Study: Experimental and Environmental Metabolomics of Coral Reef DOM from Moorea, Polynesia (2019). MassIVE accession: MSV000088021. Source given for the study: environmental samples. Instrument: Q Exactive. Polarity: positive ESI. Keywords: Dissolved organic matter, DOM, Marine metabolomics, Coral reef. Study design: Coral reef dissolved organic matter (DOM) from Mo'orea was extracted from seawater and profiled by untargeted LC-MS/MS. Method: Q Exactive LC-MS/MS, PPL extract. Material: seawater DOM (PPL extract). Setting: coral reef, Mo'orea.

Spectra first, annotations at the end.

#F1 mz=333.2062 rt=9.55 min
333.2061=100 "C20H29O4+ (precursor)"; 315.1959=55 "C20H27O3+"; 95.0856=32 "C7H11+"; 81.0701=32 "C6H9+"; 119.0856=31 "C9H11+"; 107.0857=30 "C8H11+"; 287.2007=30 "C19H27O2+"; 145.1014=30 "C11H13+";
121.1013=28 "C9H13+"; 171.1171=28 "C13H15+"; 297.1853=27 "C20H25O2+"; 213.1275=27 "C15H17O+"; 133.1013=26 "C10H13+"; 109.1013=26 "C8H13+"; 93.0699=24 "C7H9+"; 135.0806=23 "C9H11O+";
269.1904=23 "C19H25O+"; 173.1328=23 "C13H17+"
#F2 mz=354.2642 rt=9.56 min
319.2263=100 "C20H31O3+"; 151.1119=45 "C10H15O+"; 195.1017=32 "C11H15O3+"; 301.2157=24 "C20H29O2+"; 319.1902=20; 177.1639=13 "C13H21+"; 123.1169=11 "C9H15+"; 337.2372=11 "C20H33O4+";
149.0963=10 "C10H13O+"; 275.2009=8 "C18H27O2+"; 95.0857=8 "C7H11+"; 289.2159=8 "C19H29O2+"; 127.0992=8; 337.1998=8; 81.0701=7 "C6H9+"; 109.1014=7 "C8H13+";
121.1014=7 "C9H13+"; 273.2208=6 "C19H29O+"
#F3 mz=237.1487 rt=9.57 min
237.1486=100 "C14H21O3+ (precursor)"; 173.1327=98 "C13H17+"; 219.1383=71 "C14H19O2+"; 177.1276=68 "C12H17O+"; 121.1013=42 "C9H13+"; 133.1013=40 "C10H13+"; 191.1432=28 "C13H19O+"; 159.1170=24 "C12H15+";
205.1226=23 "C13H17O2+"; 149.1327=22 "C11H17+"; 105.0700=18 "C8H9+"; 99.0441=18 "C5H7O2+"; 119.0856=17 "C9H11+"; 85.0650=16 "C5H9O+"; 131.0857=16 "C10H11+"; 107.0857=15 "C8H11+";
201.1275=14 "C14H17O+"; 175.1484=14 "C13H19+"
#F4 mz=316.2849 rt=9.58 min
106.0863=100; 88.0758=45; 95.0856=22 "C7H11+"; 81.0701=20 "C6H9+"; 97.1013=17 "C7H13+"; 245.2266=16 "C18H29+"; 85.1013=15 "C6H13+"; 83.0857=15 "C6H11+";
109.1012=14 "C8H13+"; 263.2371=13 "C18H31O+"; 123.1168=9 "C9H15+"; 133.1012=8 "C10H13+"; 299.2582=8 "C18H35O3+"; 111.1169=8 "C8H15+"; 147.1169=7 "C11H15+"; 141.1274=7 "C9H17O+";
107.0856=6 "C8H11+"; 161.1326=6 "C12H17+"
#F5 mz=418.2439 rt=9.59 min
201.1120=100 "C10H17O4+"; 129.0546=56 "C6H9O3+"; 111.0440=55 "C6H7O2+"; 183.1015=26 "C10H15O3+"; 401.2170=24 "C20H33O8+"; 147.0651=23 "C6H11O4+"; 101.0597=22 "C5H9O2+"; 329.1595=10;
255.1590=5 "C14H23O4+"; 83.0492=5 "C5H7O+"; 311.1490=3
#F6 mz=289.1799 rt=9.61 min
289.1802=100 "C18H25O3+ (precursor)"; 171.1169=71 "C13H15+"; 271.1696=56 "C18H23O2+"; 151.0755=39 "C9H11O2+"; 161.0962=30 "C11H13O+"; 231.1381=27 "C15H19O2+"; 229.1587=26 "C16H21O+"; 189.1275=21 "C13H17O+";
187.1119=20 "C13H15O+"; 145.1013=20 "C11H13+"; 175.0755=19 "C11H11O2+"; 229.1228=18 "C15H17O2+"; 95.0856=17 "C7H11+"; 119.0856=17 "C9H11+"; 243.1743=17 "C17H23O+"; 173.0964=16 "C12H13O+";
159.1169=16 "C12H15+"; 133.1013=15 "C10H13+"
#F7 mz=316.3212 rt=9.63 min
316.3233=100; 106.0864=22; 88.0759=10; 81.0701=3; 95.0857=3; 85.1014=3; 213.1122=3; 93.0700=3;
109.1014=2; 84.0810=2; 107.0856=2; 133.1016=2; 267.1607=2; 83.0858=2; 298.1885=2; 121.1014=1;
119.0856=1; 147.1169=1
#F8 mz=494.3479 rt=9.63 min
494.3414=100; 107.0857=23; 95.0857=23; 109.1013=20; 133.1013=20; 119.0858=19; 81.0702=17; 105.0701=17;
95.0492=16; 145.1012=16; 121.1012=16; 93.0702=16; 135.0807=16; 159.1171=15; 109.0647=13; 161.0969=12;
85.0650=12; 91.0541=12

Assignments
F1 (333.2062): Ion formula C20H29O4+; adduct and structure open.
F2 (354.2642): Ion C20H36NO4+, likely [M+NH4]+ of C20H32O4; structure open.
F3 (237.1487): Ion formula C14H21O3+; adduct and structure open.
F4 (316.2849): Ion formula C18H38NO3+; adduct and structure open.
F5 (418.2439): Tentative: (AA-BD)2 cylic (C20H32O8, [M+NH4]+), O=C1CCCCC(=O)OCCCCOC(=O)CCCCC(=O)OCCCCO1, or a close isomer.
F6 (289.1799): Ion formula C18H25O3+; adduct and structure open.
F7 (316.3212): Unassigned.
F8 (494.3479): No confident match or formula.
